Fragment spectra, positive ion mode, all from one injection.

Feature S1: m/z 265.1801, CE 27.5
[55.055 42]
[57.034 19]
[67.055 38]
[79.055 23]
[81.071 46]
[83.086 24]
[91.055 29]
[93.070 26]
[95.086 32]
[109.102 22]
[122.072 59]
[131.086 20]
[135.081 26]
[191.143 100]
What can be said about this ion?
Peaks explained: 191.143 C13H19O+, 95.086 C7H11+, 91.055 C7H7+, 81.071 C6H9+, 67.055 C5H7+, 55.055 C4H7+. The ion is C16H25O3+.

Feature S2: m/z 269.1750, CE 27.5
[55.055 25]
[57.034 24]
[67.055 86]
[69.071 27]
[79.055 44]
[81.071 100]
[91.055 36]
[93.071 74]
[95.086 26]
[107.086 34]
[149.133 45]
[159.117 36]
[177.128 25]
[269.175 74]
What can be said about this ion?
The ion is C15H25O4+.

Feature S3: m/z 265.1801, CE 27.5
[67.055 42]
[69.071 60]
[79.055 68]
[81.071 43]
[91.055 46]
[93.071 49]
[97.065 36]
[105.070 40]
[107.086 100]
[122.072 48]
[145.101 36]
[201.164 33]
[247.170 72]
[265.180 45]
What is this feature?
Assigned ions: 247.170 C16H23O2+, 107.086 C8H11+, 79.055 C6H7+, 69.071 C5H9+. The ion is C16H25O3+.

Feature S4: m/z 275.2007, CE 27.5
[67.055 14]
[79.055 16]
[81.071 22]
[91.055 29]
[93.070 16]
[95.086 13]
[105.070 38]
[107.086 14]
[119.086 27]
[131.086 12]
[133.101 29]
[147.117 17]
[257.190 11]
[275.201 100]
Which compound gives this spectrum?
The ion is C18H27O2+. Class: Fatty Acyls.

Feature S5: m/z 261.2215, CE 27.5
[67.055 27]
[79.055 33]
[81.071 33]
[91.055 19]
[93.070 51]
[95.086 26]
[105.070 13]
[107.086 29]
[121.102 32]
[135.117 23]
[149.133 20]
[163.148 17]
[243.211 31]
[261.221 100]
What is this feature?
The ion is C18H29O+.

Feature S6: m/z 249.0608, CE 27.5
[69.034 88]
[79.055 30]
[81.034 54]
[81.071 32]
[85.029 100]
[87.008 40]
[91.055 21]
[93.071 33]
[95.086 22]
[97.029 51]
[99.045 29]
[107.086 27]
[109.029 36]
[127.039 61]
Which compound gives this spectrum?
Main product ions: 127.039 C6H7O3+, 85.029 C4H5O2+, 81.034 C5H5O+, 69.034 C4H5O+. The ion is C9H13O8+.
Candidates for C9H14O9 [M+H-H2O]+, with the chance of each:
  0.27 O=C(O)CC(=O)OCC1OC(O)C(O)C(O)C1O
  0.73 not listed

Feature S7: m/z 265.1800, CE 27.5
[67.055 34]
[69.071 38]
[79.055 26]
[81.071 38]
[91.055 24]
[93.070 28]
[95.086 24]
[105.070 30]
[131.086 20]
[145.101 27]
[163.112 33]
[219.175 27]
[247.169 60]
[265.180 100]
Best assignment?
Assigned ions: 247.169 C16H23O2+, 163.112 C11H15O+, 105.070 C8H9+, 81.071 C6H9+, 69.071 C5H9+, 67.055 C5H7+. The ion is C16H25O3+.

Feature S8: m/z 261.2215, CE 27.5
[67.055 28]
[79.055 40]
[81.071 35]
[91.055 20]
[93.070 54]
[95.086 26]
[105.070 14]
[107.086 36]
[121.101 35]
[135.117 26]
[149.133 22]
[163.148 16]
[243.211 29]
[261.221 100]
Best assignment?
Fragment formulas: 243.211 C18H27+, 121.101 C9H13+, 107.086 C8H11+, 93.070 C7H9+, 81.071 C6H9+, 79.055 C6H7+. The ion is C18H29O+.

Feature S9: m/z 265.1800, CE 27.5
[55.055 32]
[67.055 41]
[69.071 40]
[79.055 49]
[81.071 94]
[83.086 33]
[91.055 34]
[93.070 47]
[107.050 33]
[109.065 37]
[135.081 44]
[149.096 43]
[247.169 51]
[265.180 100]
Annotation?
The ion is C16H25O3+.

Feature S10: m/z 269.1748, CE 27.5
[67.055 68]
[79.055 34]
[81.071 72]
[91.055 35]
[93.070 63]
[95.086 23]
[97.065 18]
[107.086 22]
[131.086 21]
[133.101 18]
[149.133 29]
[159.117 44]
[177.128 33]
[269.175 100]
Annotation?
Fragment formulas: 93.070 C7H9+, 81.071 C6H9+, 67.055 C5H7+. The ion is C15H25O4+.

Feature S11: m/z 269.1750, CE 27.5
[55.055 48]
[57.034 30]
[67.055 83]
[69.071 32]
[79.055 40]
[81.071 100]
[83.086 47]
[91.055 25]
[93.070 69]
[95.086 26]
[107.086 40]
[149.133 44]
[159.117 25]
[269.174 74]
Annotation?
The ion is C15H25O4+.

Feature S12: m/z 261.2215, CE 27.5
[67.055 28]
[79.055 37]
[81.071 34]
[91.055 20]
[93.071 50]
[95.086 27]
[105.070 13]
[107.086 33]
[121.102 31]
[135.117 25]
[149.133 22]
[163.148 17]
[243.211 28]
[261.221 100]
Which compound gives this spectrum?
The ion is C18H29O+.

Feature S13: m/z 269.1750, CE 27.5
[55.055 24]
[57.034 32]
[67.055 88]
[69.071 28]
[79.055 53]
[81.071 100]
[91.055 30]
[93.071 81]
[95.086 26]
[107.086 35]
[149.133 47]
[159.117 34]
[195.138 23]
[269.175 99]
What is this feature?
The ion is C15H25O4+.

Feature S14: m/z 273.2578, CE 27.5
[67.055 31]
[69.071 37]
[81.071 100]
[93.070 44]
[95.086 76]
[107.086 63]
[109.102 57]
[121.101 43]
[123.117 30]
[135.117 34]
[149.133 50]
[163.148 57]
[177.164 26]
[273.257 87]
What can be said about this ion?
The ion is C20H33+.

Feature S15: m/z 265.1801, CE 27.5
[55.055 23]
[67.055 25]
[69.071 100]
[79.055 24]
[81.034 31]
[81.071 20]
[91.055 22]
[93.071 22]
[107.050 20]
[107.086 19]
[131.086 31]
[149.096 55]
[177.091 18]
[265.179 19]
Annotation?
The ion is C16H25O3+.

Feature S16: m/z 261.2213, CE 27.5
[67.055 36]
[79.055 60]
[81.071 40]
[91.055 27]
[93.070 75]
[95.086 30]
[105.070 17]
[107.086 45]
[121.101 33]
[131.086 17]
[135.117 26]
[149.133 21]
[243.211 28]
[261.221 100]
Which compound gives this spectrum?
Assigned ions: 107.086 C8H11+, 93.070 C7H9+, 79.055 C6H7+. The ion is C18H29O+.

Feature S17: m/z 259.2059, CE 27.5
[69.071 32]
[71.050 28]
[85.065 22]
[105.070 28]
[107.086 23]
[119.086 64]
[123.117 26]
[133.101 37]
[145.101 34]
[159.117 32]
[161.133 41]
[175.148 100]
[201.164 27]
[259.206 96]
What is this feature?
The ion is C18H27O+. Class: Prenol lipids.

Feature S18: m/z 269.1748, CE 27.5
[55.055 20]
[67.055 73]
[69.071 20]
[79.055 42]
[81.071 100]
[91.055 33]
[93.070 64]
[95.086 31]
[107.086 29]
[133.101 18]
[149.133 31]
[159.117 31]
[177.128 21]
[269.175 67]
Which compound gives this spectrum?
The ion is C15H25O4+.

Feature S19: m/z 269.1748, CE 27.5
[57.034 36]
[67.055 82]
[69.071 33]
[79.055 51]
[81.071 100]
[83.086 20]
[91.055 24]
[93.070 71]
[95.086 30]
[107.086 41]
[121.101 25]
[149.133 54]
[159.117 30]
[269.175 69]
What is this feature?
The ion is C15H25O4+.

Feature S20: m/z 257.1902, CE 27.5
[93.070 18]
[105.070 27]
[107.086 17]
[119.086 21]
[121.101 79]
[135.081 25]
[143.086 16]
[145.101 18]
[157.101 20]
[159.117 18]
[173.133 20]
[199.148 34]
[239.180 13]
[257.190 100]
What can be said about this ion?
Peaks explained: 199.148 C15H19+, 121.101 C9H13+. The ion is C18H25O+. Class: Prenol lipids.

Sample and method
Source given for the study: Solanum nigrum
Mass spectrometer: Q Exactive
Project: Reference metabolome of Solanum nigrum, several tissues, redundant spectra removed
